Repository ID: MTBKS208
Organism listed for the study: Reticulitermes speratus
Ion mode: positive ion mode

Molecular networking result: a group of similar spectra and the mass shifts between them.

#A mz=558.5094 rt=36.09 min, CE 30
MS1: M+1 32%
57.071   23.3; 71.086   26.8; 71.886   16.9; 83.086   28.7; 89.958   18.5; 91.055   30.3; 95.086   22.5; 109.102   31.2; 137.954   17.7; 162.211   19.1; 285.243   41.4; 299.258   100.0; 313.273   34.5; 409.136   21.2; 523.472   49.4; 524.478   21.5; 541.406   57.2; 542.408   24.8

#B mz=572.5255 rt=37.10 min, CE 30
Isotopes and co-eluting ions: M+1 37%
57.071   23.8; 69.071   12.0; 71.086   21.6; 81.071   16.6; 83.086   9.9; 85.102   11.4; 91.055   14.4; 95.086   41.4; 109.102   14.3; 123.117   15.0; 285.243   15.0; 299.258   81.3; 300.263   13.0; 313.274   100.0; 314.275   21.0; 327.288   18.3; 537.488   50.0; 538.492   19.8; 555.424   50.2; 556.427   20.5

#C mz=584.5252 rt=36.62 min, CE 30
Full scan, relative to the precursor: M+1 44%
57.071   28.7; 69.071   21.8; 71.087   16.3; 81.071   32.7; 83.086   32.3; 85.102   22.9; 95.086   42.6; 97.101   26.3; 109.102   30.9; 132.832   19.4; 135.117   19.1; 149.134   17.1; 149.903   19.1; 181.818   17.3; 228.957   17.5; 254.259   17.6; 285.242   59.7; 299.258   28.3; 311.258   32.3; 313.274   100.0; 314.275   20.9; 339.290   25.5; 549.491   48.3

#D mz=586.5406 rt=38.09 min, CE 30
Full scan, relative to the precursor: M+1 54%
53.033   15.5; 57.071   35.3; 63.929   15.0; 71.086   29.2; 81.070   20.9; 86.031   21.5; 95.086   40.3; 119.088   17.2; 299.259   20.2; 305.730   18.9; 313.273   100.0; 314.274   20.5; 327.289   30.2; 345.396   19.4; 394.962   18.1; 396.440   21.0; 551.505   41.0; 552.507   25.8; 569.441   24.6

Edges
A to B: +14.016, +CH2
B to C: +12.000, +C
B to D: +14.015, +CH2

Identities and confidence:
B: diacylglycerol; DG 15:0_16:0; C34H66O5; [M+NH4]+.
A: Fragment formulas: 523.472 C33H63O4+, 299.258 C18H35O3+, 285.243 C17H33O3+, 109.102 C8H13+. [M+NH4]+ of DG 30:0, C33H64O5 (rule-based lipid annotation). Only the total of carbons and double bonds is known.
C: Peaks explained: 313.274 C19H37O3+, 95.086 C7H11+, 83.086 C6H11+, 81.071 C6H9+. diacylglycerol; DG 32:1; C35H66O5; [M+NH4]+. Sum composition; the individual chains are not resolved.
D: diacylglycerol; DG 16:0_16:0; C35H68O5; [M+NH4]+. The spectrum gives chain length, not branching or attachment site.
